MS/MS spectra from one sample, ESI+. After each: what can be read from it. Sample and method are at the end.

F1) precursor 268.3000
81.070 = 0.04 <C6H9+>
83.086 = 0.19 <C6H11+>
85.101 = 0.02 <C6H13+>
95.086 = 0.06 <C7H11+>
97.101 = 0.14 <C7H13+>
105.070 = 0.06
107.086 = 0.02
109.101 = 0.03 <C8H13+>
111.117 = 0.04 <C8H15+>
121.101 = 0.03
156.089 = 0.02
207.175 = 0.02
208.120 = 0.02
215.180 = 0.03
226.131 = 0.04
233.190 = 0.03
251.201 = 0.06
268.300 = 1.00 <C18H38N+ precursor>
Which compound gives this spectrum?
Composition C18H38N+; not identified further. RT = 10.1 min

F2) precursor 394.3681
79.054 = 0.02
83.049 = 0.03
89.060 = 0.05
93.070 = 0.03
95.086 = 0.07 <C7H11+>
97.065 = 0.02
112.076 = 0.03
130.086 = 0.03
130.123 = 0.03
133.086 = 0.02
138.128 = 1.00 <C9H16N+>
139.112 = 0.23 <C9H15O+>
156.138 = 0.60 <C9H18NO+>
195.123 = 0.07
256.263 = 0.08 <C16H34NO+>
What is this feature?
Composition C25H48NO2+; not identified further. RT = 12.2 min

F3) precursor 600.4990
86.060 = 0.07 <C4H8NO+>
87.044 = 0.08 <C4H7O2+>
89.060 = 0.14
91.058 = 0.08
93.070 = 0.07 <C7H9+>
111.117 = 0.06 <C8H15+>
133.086 = 0.08
133.101 = 0.06 <C10H13+>
135.081 = 0.08 <C9H11O+>
147.080 = 0.07 <C10H11O+>
151.113 = 0.08 <C10H15O+>
179.107 = 0.06 <C11H15O2+>
207.102 = 0.12 <C12H15O3+>
224.128 = 0.43 <C12H18NO3+>
247.206 = 0.08 <C17H27O+>
319.226 = 0.17
336.254 = 0.49 <C20H34NO3+>
600.500 = 1.00 <C38H66NO4+ precursor>
What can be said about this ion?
Composition C38H66NO4+; not identified further. RT = 12.4 min

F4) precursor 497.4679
93.070 = 0.02
95.086 = 0.04
121.101 = 0.02
138.128 = 1.00 <C9H16N+>
139.112 = 0.15 <C9H15O+>
156.139 = 0.62 <C9H18NO+>
171.138 = 0.10 <C10H19O2+>
282.280 = 0.05 <C18H36NO+>
420.384 = 0.15 <C27H50NO2+ loss of C3H11NO>
Which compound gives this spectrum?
Best formula C30H60N2O3 as [M+H]+; not identified further. RT = 12.2 min

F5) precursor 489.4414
81.070 = 0.04
95.086 = 0.03
109.101 = 0.02
210.185 = 1.00 <C13H24NO+>
227.212 = 0.20 <C13H27N2O+>
348.327 = 0.03
418.995 = 0.02
472.417 = 0.04 <C31H54NO2+ loss of NH3>
489.443 = 0.11 <C31H57N2O2+ precursor>
What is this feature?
Likely formula C31H56N2O2 ([M+H]+, ion C31H57N2O2+). RT = 11.7 min

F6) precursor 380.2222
81.070 = 0.31 <C6H9+>
93.070 = 0.16 <C7H9+>
95.086 = 0.27 <C7H11+>
105.034 = 0.19 <C7H5O+>
107.086 = 0.17 <C8H11+>
109.101 = 0.21 <C8H13+>
119.086 = 0.15 <C9H11+>
121.101 = 0.15 <C9H13+>
133.101 = 0.19 <C10H13+>
175.148 = 0.28 <C13H19+>
182.097 = 0.16 <C13H12N+>
217.159 = 0.23 <C15H21O+>
235.169 = 0.87 <C15H23O2+>
250.087 = 0.15 <C16H12NO2+>
251.070 = 1.00 <C16H11O3+>
252.196 = 0.25
267.196 = 0.86
363.196 = 0.17 <C24H27O3+ loss of NH3>
What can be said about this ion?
Composition C24H30NO3+; not identified further. RT = 10.5 min

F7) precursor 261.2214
79.054 = 0.21 <C6H7+>
81.070 = 0.28 <C6H9+>
93.070 = 0.38 <C7H9+>
95.086 = 0.24 <C7H11+>
107.086 = 0.31 <C8H11+>
109.101 = 0.17 <C8H13+>
119.086 = 0.17 <C9H11+>
121.101 = 0.34 <C9H13+>
131.086 = 0.19 <C10H11+>
133.101 = 0.16 <C10H13+>
135.117 = 0.26 <C10H15+>
145.101 = 0.21 <C11H13+>
149.133 = 0.21 <C11H17+>
159.117 = 0.18 <C12H15+>
163.148 = 0.19 <C12H19+ loss of C6H10O>
173.133 = 0.18 <C13H17+ loss of C5H12O>
243.211 = 0.39 <C18H27+ loss of H2O>
261.221 = 1.00 <C18H29O+ precursor>
What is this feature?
Composition C18H29O+; not identified further. RT = 10.4 min

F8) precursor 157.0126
79.054 = 0.06
83.086 = 0.47
86.097 = 0.10
93.070 = 0.07
97.065 = 0.14
97.101 = 0.05
100.112 = 0.16
111.008 = 0.81 <C5H3O3+ loss of CH2O2>
111.075 = 0.07
111.117 = 0.12
114.092 = 0.16
114.128 = 0.08
129.018 = 0.25 <C5H5O4+ loss of CO>
129.070 = 0.13
139.003 = 1.00
139.112 = 0.09
142.078 = 0.15
157.013 = 0.11 <C6H5O5+ precursor>
Which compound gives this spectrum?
Composition C6H5O5+; not identified further. May be an in-source fragment. RT = 10.9 min

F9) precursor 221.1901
93.070 = 0.47 <C7H9+>
95.049 = 0.42 <C6H7O+>
95.086 = 0.35 <C7H11+>
105.070 = 0.29 <C8H9+>
107.086 = 0.41 <C8H11+>
119.085 = 0.41 <C9H11+>
121.101 = 0.57 <C9H13+>
123.080 = 0.32 <C8H11O+ loss of C7H14>
133.101 = 0.44 <C10H13+ loss of C5H12O>
135.117 = 0.37 <C10H15+ loss of C5H10O>
147.117 = 0.38 <C11H15+ loss of C4H10O>
161.096 = 0.41
161.132 = 0.64 <C12H17+ loss of C3H8O>
163.112 = 0.32 <C11H15O+ loss of C4H10>
163.148 = 0.30 <C12H19+ loss of C3H6O>
203.143 = 0.48
203.179 = 0.46 <C15H23+ loss of H2O>
221.190 = 1.00 <C15H25O+ precursor>
Which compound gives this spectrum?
Composition C15H25O+; not identified further. RT = 9.1 min

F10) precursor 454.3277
83.086 = 0.06 <C6H11+>
100.112 = 0.25 <C6H14N+>
111.044 = 0.05 <C6H7O2+>
128.071 = 0.07 <C6H10NO2+>
182.154 = 0.15 <C11H20NO+>
209.165 = 0.18 <C12H21N2O+>
210.149 = 0.57 <C12H20NO2+>
228.160 = 0.11 <C12H22NO3+>
327.264 = 0.06 <C18H35N2O3+>
336.228 = 0.07 <C18H30N3O3+>
337.212 = 0.06 <C18H29N2O4+>
355.154 = 0.06
373.164 = 0.07
401.159 = 0.08
419.169 = 0.13
436.317 = 0.27 <C24H42N3O4+ loss of H2O>
437.182 = 0.07
454.328 = 1.00 <C24H44N3O5+ precursor>
Identity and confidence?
Likely formula C24H43N3O5 ([M+H]+, ion C24H44N3O5+). RT = 6.0 min

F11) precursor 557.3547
83.086 = 0.13 <C6H11+>
100.039 = 0.36 <C4H6NO2+>
100.112 = 0.15 <C6H14N+>
182.118 = 1.00 <C10H16NO2+>
199.144 = 0.16 <C10H19N2O2+>
200.128 = 0.11 <C10H18NO3+>
210.149 = 0.28 <C12H20NO2+>
214.144 = 0.17 <C11H20NO3+>
231.171 = 0.08 <C11H23N2O3+>
308.197 = 0.13 <C16H26N3O3+>
309.181 = 0.41 <C16H25N2O4+>
327.192 = 0.14 <C16H27N2O5+>
341.207 = 0.10 <C17H29N2O5+>
457.339 = 0.07 <C23H45N4O5+>
507.318 = 0.11 <C26H43N4O6+ loss of CH6O2>
525.328 = 0.13 <C26H45N4O7+ loss of CH4O>
539.344 = 0.33 <C27H47N4O7+ loss of H2O>
557.356 = 0.23 <C27H49N4O8+ precursor>
Best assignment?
Likely formula C27H48N4O8 ([M+H]+, ion C27H49N4O8+). Class: Fatty Acyls. RT = 5.2 min.
Structure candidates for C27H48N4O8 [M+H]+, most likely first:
COC(=O)CCC(=O)NCCCCCCNC(=O)CCCCC(=O)NCCCCCCNC(=O)CCC(=O)O (in silico) 0.10
something else 0.90

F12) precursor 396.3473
81.070 = 0.06 <C6H9+>
83.086 = 0.05 <C6H11+>
86.060 = 0.83 <C4H8NO+>
88.076 = 0.12
93.070 = 0.03 <C7H9+>
95.086 = 0.06 <C7H11+>
97.101 = 0.03 <C7H13+>
107.086 = 0.02 <C8H11+>
109.101 = 0.04 <C8H13+>
121.101 = 0.03 <C9H13+>
132.081 = 0.04
132.102 = 1.00 <C6H14NO2+>
134.097 = 0.06
306.280 = 0.31
308.295 = 0.09
350.307 = 0.03
351.273 = 0.04
396.349 = 0.56 <C24H46NO3+ precursor>
Which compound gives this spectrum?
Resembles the [M+H]+ spectrum of FA 18:1 amide of gamma-aminobutyric acid (m/z 368.3159); the precursor differs by +C2H4. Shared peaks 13, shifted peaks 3. Formula C24H45NO3, [M+H]+. The formula is firmer than the structure. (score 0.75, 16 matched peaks). RT = 11.7 min

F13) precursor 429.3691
81.070 = 0.05 <C6H9+>
93.070 = 0.05 <C7H9+>
95.086 = 0.06 <C7H11+>
97.076 = 0.05 <C5H9N2+>
99.044 = 0.12 <C5H7O2+>
100.047 = 0.05
107.086 = 0.06 <C8H11+>
109.065 = 0.04 <C7H9O+>
109.101 = 0.05 <C8H13+>
115.087 = 1.00 <C5H11N2O+>
121.101 = 0.05 <C9H13+>
130.086 = 0.24 <C6H12NO2+>
172.097 = 0.06 <C8H14NO3+>
379.332 = 0.09 <C23H43N2O2+ loss of CH6O2>
397.343 = 0.10 <C23H45N2O3+ loss of CH4O>
411.356 = 0.20
412.342 = 0.09 <C24H46NO4+ loss of NH3>
429.363 = 0.25
Best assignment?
Likely formula C24H48N2O4 ([M+H]+, ion C24H49N2O4+). RT = 10.0 min

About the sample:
Source given for the study: environmental samples
Mass spectrometer: Q Exactive
Study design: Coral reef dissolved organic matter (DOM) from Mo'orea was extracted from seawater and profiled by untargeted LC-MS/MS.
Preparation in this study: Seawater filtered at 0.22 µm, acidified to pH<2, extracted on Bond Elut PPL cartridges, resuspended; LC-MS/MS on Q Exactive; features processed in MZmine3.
Setting: coral reef, Mo'orea
Method: Q Exactive LC-MS/MS, PPL extract
Material: seawater DOM (PPL extract)
Project: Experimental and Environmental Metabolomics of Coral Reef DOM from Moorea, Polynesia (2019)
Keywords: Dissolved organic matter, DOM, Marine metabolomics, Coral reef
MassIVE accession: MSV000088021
